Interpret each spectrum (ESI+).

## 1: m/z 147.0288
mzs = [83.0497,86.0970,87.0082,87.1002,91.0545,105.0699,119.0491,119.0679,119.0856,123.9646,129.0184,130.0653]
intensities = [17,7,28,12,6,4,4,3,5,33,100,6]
annotation = ["","","C3H3O3+ (loss of C2H4O2)","","","","","","","","C5H5O4+ (loss of H2O)",""]
Ion C5H7O5+, likely [M+H]+ of C5H6O5; structure open. RT 4.6 min.
Possible structures for C5H6O5 [M+H]+ (probability): Acetonedicarboxylic acid, O=C(O)CC(=O)CC(=O)O 38%; Alpha-ketoglutaric acid, O=C(O)CCC(=O)C(=O)O 7%; something else 55%

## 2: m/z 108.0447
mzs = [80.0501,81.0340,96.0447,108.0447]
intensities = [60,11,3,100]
annotation = ["C5H6N+ (loss of CO)","C5H5O+ (loss of HCN)","","precursor"]
Ion formula C6H6NO+; adduct and structure open. RT 4.6 min.

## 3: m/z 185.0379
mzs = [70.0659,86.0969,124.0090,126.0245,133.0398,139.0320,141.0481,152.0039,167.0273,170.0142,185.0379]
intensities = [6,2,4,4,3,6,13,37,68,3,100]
annotation = ["C4H8N+","","","","C7H5N2O+ (loss of H4OS)","C6H7N2S+ (loss of CH2O2)","C6H9N2S+ (loss of CO2)","C6H4N2OS+•","C7H7N2OS+ (loss of H2O)","","precursor"]
Ion C7H9N2O2S+, likely [M+H]+ of C7H8N2O2S; structure open. RT 4.6 min.
Possible structures for C7H8N2O2S [M+H]+ (probability): 3-amino-2-methylsulfanylpyridine-4-carboxylic acid, CSc1nccc(C(=O)O)c1N 10%; something else 90%

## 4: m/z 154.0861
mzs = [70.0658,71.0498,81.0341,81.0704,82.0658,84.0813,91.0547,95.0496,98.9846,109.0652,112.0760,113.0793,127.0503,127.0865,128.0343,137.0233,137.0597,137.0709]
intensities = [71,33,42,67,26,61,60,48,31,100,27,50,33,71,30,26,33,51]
annotation = ["C4H8N+ (loss of C4H4O2)","C4H7O+ (loss of C4H5NO)","C5H5O+ (loss of C3H7NO)","C6H9+ (loss of C2H3NO2)","C5H8N+ (loss of C3H4O2)","C5H10N+ (loss of C3H2O2)","C7H7+ (loss of CH5NO2)","C6H7O+ (loss of C2H5NO)","","C7H9O+ (loss of CH3NO)","C6H10NO+ (loss of C2H2O)","","","","","","C8H9O2+ (loss of NH3)",""]
Ion formula C8H12NO2+; adduct and structure open. RT 4.6 min.

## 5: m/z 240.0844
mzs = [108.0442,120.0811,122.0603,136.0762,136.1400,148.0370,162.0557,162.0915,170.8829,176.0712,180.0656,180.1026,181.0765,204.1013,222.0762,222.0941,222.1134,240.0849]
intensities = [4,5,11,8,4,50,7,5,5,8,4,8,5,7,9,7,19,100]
annotation = ["C6H6NO+","C8H10N+","C7H8NO+","C8H10NO+","","C6H7NNaO2+ (loss of C3H8O3)","C9H8NO2+ (loss of H7NaO3)","","","","C9H10NO3+ (loss of H5NaO2)","","","","","","","precursor"]
Ion formula C9H15NNaO5+; adduct and structure open. Another ion of the same compound would help confirm this. RT 4.8 min.

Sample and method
Species: Streptomyces scabies
Acquired on: Q Exactive
Study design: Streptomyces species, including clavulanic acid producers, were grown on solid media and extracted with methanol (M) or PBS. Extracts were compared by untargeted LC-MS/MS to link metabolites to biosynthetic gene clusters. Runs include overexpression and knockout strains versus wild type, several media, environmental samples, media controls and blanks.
Genotype: knockout
Extract: methanol
Medium: YMS
Title: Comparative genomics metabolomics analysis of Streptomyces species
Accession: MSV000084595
